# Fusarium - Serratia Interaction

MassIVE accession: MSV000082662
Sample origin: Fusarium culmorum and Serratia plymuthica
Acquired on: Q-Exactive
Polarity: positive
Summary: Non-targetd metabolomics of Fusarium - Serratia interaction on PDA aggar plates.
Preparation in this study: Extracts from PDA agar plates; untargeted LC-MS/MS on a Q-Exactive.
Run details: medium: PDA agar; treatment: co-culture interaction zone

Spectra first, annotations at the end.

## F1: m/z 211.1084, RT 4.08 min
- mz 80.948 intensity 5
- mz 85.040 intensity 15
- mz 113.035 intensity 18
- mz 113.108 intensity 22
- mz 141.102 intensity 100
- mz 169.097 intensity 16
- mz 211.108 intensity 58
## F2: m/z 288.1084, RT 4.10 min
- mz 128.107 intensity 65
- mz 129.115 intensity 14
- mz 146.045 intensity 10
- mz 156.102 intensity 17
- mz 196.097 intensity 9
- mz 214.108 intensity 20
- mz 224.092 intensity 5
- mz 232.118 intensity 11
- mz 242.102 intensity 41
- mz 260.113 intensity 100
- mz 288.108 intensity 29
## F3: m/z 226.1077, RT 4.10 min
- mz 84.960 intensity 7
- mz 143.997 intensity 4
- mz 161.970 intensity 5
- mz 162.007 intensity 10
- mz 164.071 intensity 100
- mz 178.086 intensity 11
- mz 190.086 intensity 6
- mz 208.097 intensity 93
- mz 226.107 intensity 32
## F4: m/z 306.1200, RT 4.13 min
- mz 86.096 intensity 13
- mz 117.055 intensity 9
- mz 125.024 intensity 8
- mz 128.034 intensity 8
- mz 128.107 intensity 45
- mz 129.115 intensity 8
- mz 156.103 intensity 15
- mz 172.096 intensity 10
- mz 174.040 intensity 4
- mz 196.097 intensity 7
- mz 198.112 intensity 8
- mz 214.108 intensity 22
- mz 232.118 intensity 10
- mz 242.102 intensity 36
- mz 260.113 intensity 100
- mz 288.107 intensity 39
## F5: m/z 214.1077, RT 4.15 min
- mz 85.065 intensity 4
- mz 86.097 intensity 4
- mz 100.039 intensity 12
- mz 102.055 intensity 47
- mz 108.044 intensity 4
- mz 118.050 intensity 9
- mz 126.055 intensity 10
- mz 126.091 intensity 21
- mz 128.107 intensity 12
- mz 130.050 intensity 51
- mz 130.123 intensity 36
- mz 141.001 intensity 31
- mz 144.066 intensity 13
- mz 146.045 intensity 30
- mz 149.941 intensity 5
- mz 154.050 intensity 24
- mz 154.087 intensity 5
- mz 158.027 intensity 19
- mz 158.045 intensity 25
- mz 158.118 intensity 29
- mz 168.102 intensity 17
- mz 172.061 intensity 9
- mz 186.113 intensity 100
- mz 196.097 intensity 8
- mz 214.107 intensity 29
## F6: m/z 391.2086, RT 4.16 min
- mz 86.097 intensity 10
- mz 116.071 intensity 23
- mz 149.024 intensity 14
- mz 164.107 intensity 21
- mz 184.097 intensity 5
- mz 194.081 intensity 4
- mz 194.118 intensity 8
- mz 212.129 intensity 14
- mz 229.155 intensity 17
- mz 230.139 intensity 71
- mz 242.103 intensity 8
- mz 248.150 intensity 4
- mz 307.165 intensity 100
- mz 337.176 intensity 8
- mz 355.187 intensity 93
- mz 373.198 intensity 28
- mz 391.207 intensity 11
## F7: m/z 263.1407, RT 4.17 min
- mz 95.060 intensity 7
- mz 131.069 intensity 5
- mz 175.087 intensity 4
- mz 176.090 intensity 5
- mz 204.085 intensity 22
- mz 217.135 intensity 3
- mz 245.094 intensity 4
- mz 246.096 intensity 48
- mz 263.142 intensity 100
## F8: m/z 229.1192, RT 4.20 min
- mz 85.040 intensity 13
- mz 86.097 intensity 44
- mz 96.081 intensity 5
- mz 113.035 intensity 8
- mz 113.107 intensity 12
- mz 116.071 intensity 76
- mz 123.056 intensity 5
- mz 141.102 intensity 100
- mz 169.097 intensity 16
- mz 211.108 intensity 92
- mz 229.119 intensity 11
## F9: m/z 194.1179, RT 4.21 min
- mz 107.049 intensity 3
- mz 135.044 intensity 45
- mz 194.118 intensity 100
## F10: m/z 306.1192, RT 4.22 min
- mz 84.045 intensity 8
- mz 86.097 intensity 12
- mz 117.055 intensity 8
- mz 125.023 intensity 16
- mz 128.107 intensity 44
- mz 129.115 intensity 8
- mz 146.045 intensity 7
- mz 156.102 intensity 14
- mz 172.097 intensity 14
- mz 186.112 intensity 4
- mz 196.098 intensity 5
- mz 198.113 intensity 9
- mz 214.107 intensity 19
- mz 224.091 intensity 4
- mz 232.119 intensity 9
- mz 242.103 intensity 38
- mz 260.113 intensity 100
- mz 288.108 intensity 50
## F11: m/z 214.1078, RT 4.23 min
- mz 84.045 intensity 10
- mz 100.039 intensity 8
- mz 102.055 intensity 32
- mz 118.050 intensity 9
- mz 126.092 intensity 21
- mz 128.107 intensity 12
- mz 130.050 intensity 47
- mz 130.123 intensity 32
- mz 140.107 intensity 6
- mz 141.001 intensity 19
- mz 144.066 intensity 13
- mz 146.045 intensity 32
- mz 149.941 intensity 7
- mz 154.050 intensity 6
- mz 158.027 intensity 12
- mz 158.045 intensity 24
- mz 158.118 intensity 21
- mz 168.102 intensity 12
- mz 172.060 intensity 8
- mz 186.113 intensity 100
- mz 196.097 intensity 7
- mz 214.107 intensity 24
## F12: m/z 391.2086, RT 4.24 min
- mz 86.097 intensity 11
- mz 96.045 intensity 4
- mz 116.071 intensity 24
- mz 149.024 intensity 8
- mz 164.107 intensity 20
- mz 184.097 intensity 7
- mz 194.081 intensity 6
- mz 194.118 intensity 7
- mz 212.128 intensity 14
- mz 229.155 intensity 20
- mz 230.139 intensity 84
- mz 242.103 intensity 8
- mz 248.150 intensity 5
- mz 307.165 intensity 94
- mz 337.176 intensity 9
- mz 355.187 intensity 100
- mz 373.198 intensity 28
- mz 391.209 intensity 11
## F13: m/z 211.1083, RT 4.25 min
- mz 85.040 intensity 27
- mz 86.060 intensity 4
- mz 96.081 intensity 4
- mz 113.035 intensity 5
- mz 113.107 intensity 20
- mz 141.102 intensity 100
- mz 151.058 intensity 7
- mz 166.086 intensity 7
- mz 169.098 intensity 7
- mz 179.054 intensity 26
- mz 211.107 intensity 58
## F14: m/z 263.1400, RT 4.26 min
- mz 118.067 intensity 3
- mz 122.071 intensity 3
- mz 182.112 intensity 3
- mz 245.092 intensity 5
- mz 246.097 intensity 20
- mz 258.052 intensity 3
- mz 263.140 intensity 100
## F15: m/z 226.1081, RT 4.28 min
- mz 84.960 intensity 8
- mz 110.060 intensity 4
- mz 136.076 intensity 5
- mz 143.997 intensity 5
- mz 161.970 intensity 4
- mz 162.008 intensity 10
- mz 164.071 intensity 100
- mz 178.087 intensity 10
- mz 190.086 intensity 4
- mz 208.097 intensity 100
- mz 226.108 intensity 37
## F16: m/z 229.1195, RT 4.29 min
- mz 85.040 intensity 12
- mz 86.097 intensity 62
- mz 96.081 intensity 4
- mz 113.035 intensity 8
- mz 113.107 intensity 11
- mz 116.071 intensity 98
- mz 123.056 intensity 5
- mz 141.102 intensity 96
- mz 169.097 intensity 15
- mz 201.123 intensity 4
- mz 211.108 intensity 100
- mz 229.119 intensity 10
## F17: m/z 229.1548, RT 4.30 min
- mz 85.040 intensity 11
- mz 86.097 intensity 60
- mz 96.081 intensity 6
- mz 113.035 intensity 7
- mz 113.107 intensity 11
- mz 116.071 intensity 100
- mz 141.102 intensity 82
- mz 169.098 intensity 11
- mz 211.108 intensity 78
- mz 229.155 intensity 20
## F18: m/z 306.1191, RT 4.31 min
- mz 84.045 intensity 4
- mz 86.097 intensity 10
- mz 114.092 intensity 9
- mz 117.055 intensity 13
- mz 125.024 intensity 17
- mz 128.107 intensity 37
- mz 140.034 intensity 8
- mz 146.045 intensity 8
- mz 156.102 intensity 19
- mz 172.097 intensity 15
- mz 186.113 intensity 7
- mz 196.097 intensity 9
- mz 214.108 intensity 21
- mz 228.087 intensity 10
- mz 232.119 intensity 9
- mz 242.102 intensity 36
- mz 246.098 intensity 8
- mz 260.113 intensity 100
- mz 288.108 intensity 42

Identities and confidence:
F1 (211.1084): Composition C10H15N2O3+; not identified further. Possibly formed in the source.
Fragment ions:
  85.040 C3H5N2O+ (loss of C7H10O2)
  113.035 C4H5N2O2+ (loss of C6H10O)
  113.108 C6H13N2+ (loss of C4H2O3)
  141.102 C7H13N2O+ (loss of C3H2O2)
  169.097 C8H13N2O2+ (loss of C2H2O)
  211.108 C10H15N2O3+ (precursor)
F2 (288.1084): Ion formula probably C12H18NO7+. May be an in-source fragment of F4.
Fragment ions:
  128.107 C7H14NO+ (loss of C5H4O6)
  146.045 C5H8NO4+ (loss of C7H10O3)
  156.102 C8H14NO2+ (loss of C4H4O5)
  196.097 C10H14NO3+ (loss of C2H4O4)
  214.108 C10H16NO4+ (loss of C2H2O3)
  224.092 C11H14NO4+ (loss of CH2O2 + H2O)
  232.118 C10H18NO5+ (loss of C2O2)
  242.102 C11H16NO5+ (loss of CH2O2)
  260.113 C11H18NO6+ (loss of CO)
  288.108 C12H18NO7+ (precursor)
F3 (226.1077): Likely formula C11H15NO4 ([M+H]+, ion C11H16NO4+). Confidence 0.98.
Fragment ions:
  164.071 C9H10NO2+ (loss of C2H6O2)
  178.086 C10H12NO2+ (loss of CH4O2)
  190.086 C11H12NO2+ (loss of 2 H2O)
  208.097 C11H14NO3+ (loss of H2O)
  226.107 C11H16NO4+ (precursor)
F4 (306.1200): Likely formula C12H19NO8 ([M+H]+, ion C12H20NO8+). Confidence 0.99.
Fragment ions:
  86.096 C5H12N+
  117.055 C5H9O3+ (loss of C7H11NO5)
  125.024 C6H5O3+ (loss of C6H15NO5)
  128.034 C5H6NO3+ (loss of C7H14O5)
  128.107 C7H14NO+ (loss of C5H6O7)
  156.103 C8H14NO2+ (loss of C4H6O6)
  172.096 C8H14NO3+ (loss of C4H6O5)
  174.040 C6H8NO5+ (loss of C6H12O3)
  196.097 C10H14NO3+ (loss of C2H6O5)
  198.112 C10H16NO3+ (loss of C2H4O5)
  214.108 C10H16NO4+ (loss of C2H4O4)
  232.118 C10H18NO5+ (loss of C2H2O3)
  242.102 C11H16NO5+ (loss of CH2O2 + H2O)
  260.113 C11H18NO6+ (loss of CH2O2)
  288.107 C12H18NO7+ (loss of H2O)
F5 (214.1077): Composition C10H16NO4+; not identified further. Confidence 0.99.
Fragment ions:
  85.065 C5H9O+ (loss of C5H7NO3)
  86.097 C5H12N+ (loss of C5H4O4)
  100.039 C4H6NO2+ (loss of C6H10O2)
  102.055 C4H8NO2+ (loss of C6H8O2)
  108.044 C6H6NO+ (loss of C4H10O3)
  118.050 C4H8NO3+ (loss of C6H8O)
  126.055 C6H8NO2+ (loss of C4H8O2)
  126.091 C7H12NO+ (loss of C3H4O3)
  128.107 C7H14NO+ (loss of C3H2O3)
  130.050 C5H8NO3+ (loss of C5H8O)
  130.123 C7H16NO+ (loss of C3O3)
  144.066 C6H10NO3+ (loss of C4H6O)
  146.045 C5H8NO4+ (loss of C5H8)
  154.050 C7H8NO3+ (loss of C3H8O)
  154.087 C8H12NO2+ (loss of C2H4O2)
  158.045 C6H8NO4+ (loss of C4H8)
  158.118 C8H16NO2+ (loss of C2O2)
  168.102 C9H14NO2+ (loss of CH2O2)
  172.061 C7H10NO4+ (loss of C3H6)
  186.113 C9H16NO3+ (loss of CO)
  196.097 C10H14NO3+ (loss of H2O)
  214.107 C10H16NO4+ (precursor)
F6 (391.2086): Likely formula C17H30N2O8 ([M+H]+, ion C17H31N2O8+). Confidence 0.99.
Possible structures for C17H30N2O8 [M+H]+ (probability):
  CC(C)CC(NCC(=O)C(O)C(O)C(O)CO)C(=O)N1CCCC1C(=O)O (in silico) 0.15
  something else 0.85
Fragment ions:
  86.097 C5H12N+
  116.071 C5H10NO2+
  149.024 C8H5O3+
  164.107 C10H14NO+
  184.097 C9H14NO3+
  194.081 C10H12NO3+ (loss of C7H19NO5)
  194.118 C11H16NO2+ (loss of C6H15NO6)
  212.129 C11H18NO3+ (loss of C6H13NO5)
  229.155 C11H21N2O3+ (loss of C6H10O5)
  230.139 C11H20NO4+ (loss of C6H11NO4)
  242.103 C11H16NO5+ (loss of C6H15NO3)
  248.150 C11H22NO5+ (loss of C6H9NO3)
  307.165 C16H23N2O4+ (loss of CH8O4)
  337.176 C17H25N2O5+ (loss of 3 H2O)
  355.187 C17H27N2O6+ (loss of 2 H2O)
  373.198 C17H29N2O7+ (loss of H2O)
  391.207 C17H31N2O8+ (precursor)
F7 (263.1407): Not annotated.
F8 (229.1192): Composition C10H17N2O4+; not identified further.
Fragment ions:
  85.040 C3H5N2O+ (loss of C7H12O3)
  86.097 C5H12N+ (loss of C5H5NO4)
  96.081 C6H10N+ (loss of C4H7NO4)
  113.035 C4H5N2O2+ (loss of C6H12O2)
  113.107 C6H13N2+ (loss of C4H4O4)
  116.071 C5H10NO2+ (loss of C5H7NO2)
  123.056 C6H7N2O+ (loss of C4H10O3)
  141.102 C7H13N2O+ (loss of C3H4O3)
  169.097 C8H13N2O2+ (loss of C2H4O2)
  211.108 C10H15N2O3+ (loss of H2O)
  229.119 C10H17N2O4+ (precursor)
F9 (194.1179): Composition C11H16NO2+; not identified further. Confidence 0.99.
Fragment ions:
  107.049 C7H7O+ (loss of C4H9NO)
  135.044 C8H7O2+ (loss of C3H9N)
  194.118 C11H16NO2+ (precursor)
F10 (306.1192): Likely formula C12H19NO8 ([M+H]+, ion C12H20NO8+).
Fragment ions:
  84.045 C4H6NO+
  86.097 C5H12N+
  117.055 C5H9O3+ (loss of C7H11NO5)
  125.023 C6H5O3+ (loss of C6H15NO5)
  128.107 C7H14NO+ (loss of C5H6O7)
  146.045 C5H8NO4+ (loss of C7H12O4)
  156.102 C8H14NO2+ (loss of C4H6O6)
  172.097 C8H14NO3+ (loss of C4H6O5)
  186.112 C9H16NO3+ (loss of C3H4O5)
  196.098 C10H14NO3+ (loss of C2H6O5)
  198.113 C10H16NO3+ (loss of C2H4O5)
  214.107 C10H16NO4+ (loss of C2H4O4)
  224.091 C11H14NO4+ (loss of CH6O4)
  232.119 C10H18NO5+ (loss of C2H2O3)
  242.103 C11H16NO5+ (loss of CH2O2 + H2O)
  260.113 C11H18NO6+ (loss of CH2O2)
  288.108 C12H18NO7+ (loss of H2O)
F11 (214.1078): Composition C10H16NO4+; not identified further.
Fragment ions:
  84.045 C4H6NO+ (loss of C6H10O3)
  100.039 C4H6NO2+ (loss of C6H10O2)
  102.055 C4H8NO2+ (loss of C6H8O2)
  118.050 C4H8NO3+ (loss of C6H8O)
  126.092 C7H12NO+ (loss of C3H4O3)
  128.107 C7H14NO+ (loss of C3H2O3)
  130.050 C5H8NO3+ (loss of C5H8O)
  130.123 C7H16NO+ (loss of C3O3)
  140.107 C8H14NO+ (loss of C2H2O3)
  144.066 C6H10NO3+ (loss of C4H6O)
  146.045 C5H8NO4+ (loss of C5H8)
  154.050 C7H8NO3+ (loss of C3H8O)
  158.045 C6H8NO4+ (loss of C4H8)
  158.118 C8H16NO2+ (loss of C2O2)
  168.102 C9H14NO2+ (loss of CH2O2)
  172.060 C7H10NO4+ (loss of C3H6)
  186.113 C9H16NO3+ (loss of CO)
  196.097 C10H14NO3+ (loss of H2O)
  214.107 C10H16NO4+ (precursor)
F12 (391.2086): Likely formula C17H30N2O8 ([M+H]+, ion C17H31N2O8+).
Possible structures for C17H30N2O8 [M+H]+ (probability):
  CC(C)CC(NCC(=O)C(O)C(O)C(O)CO)C(=O)N1CCCC1C(=O)O (in silico) 0.15
  something else 0.85
Fragment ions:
  86.097 C5H12N+
  96.045 C5H6NO+
  116.071 C5H10NO2+
  149.024 C8H5O3+
  164.107 C10H14NO+
  184.097 C9H14NO3+
  194.081 C10H12NO3+ (loss of C7H19NO5)
  194.118 C11H16NO2+ (loss of C6H15NO6)
  212.128 C11H18NO3+ (loss of C6H13NO5)
  229.155 C11H21N2O3+ (loss of C6H10O5)
  230.139 C11H20NO4+ (loss of C6H11NO4)
  242.103 C11H16NO5+ (loss of C6H15NO3)
  248.150 C11H22NO5+ (loss of C6H9NO3)
  307.165 C16H23N2O4+ (loss of CH8O4)
  337.176 C17H25N2O5+ (loss of 3 H2O)
  355.187 C17H27N2O6+ (loss of 2 H2O)
  373.198 C17H29N2O7+ (loss of H2O)
  391.209 C17H31N2O8+ (precursor)
F13 (211.1083): Composition C10H15N2O3+; not identified further. Possibly formed in the source. Confidence 0.94.
Fragment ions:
  85.040 C3H5N2O+ (loss of C7H10O2)
  86.060 C4H8NO+ (loss of C6H7NO2)
  96.081 C6H10N+ (loss of C4H5NO3)
  113.035 C4H5N2O2+ (loss of C6H10O)
  113.107 C6H13N2+ (loss of C4H2O3)
  141.102 C7H13N2O+ (loss of C3H2O2)
  166.086 C9H12NO2+ (loss of CH3NO)
  169.098 C8H13N2O2+ (loss of C2H2O)
  211.107 C10H15N2O3+ (precursor)
F14 (263.1400): Not annotated.
F15 (226.1081): Likely formula C11H15NO4 ([M+H]+, ion C11H16NO4+).
Fragment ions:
  110.060 C6H8NO+ (loss of C5H8O3)
  136.076 C8H10NO+ (loss of C3H6O3)
  164.071 C9H10NO2+ (loss of C2H6O2)
  178.087 C10H12NO2+ (loss of CH4O2)
  190.086 C11H12NO2+ (loss of 2 H2O)
  208.097 C11H14NO3+ (loss of H2O)
  226.108 C11H16NO4+ (precursor)
F16 (229.1195): Composition C10H17N2O4+; not identified further. Likely class: Carboxylic acids and derivatives. Confidence 0.91.
Fragment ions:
  85.040 C3H5N2O+ (loss of C7H12O3)
  86.097 C5H12N+ (loss of C5H5NO4)
  96.081 C6H10N+ (loss of C4H7NO4)
  113.035 C4H5N2O2+ (loss of C6H12O2)
  113.107 C6H13N2+ (loss of C4H4O4)
  116.071 C5H10NO2+ (loss of C5H7NO2)
  123.056 C6H7N2O+ (loss of C4H10O3)
  141.102 C7H13N2O+ (loss of C3H4O3)
  169.097 C8H13N2O2+ (loss of C2H4O2)
  201.123 C9H17N2O3+ (loss of CO)
  211.108 C10H15N2O3+ (loss of H2O)
  229.119 C10H17N2O4+ (precursor)
F17 (229.1548): Likely formula C11H20N2O3 ([M+H]+, ion C11H21N2O3+). Likely class: Carboxylic acids and derivatives.
Fragment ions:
  85.040 C3H5N2O+ (loss of C8H16O2)
  86.097 C5H12N+ (loss of C6H9NO3)
  96.081 C6H10N+ (loss of C5H11NO3)
  113.035 C4H5N2O2+ (loss of C7H16O)
  113.107 C6H13N2+ (loss of C5H8O3)
  116.071 C5H10NO2+ (loss of C6H11NO)
  141.102 C7H13N2O+ (loss of C4H8O2)
  169.098 C8H13N2O2+ (loss of C3H8O)
  229.155 C11H21N2O3+ (precursor)
F18 (306.1191): Composition C12H20NO8+; not identified further. Confidence 1.00.
Fragment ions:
  84.045 C4H6NO+
  86.097 C5H12N+
  114.092 C6H12NO+ (loss of C6H8O7)
  117.055 C5H9O3+ (loss of C7H11NO5)
  125.024 C6H5O3+ (loss of C6H15NO5)
  128.107 C7H14NO+ (loss of C5H6O7)
  140.034 C6H6NO3+ (loss of C6H14O5)
  146.045 C5H8NO4+ (loss of C7H12O4)
  156.102 C8H14NO2+ (loss of C4H6O6)
  172.097 C8H14NO3+ (loss of C4H6O5)
  186.113 C9H16NO3+ (loss of C3H4O5)
  196.097 C10H14NO3+ (loss of C2H6O5)
  214.108 C10H16NO4+ (loss of C2H4O4)
  228.087 C10H14NO5+ (loss of C2H6O3)
  232.119 C10H18NO5+ (loss of C2H2O3)
  242.102 C11H16NO5+ (loss of CH2O2 + H2O)
  246.098 C10H16NO6+ (loss of C2H4O2)
  260.113 C11H18NO6+ (loss of CH2O2)
  288.108 C12H18NO7+ (loss of H2O)
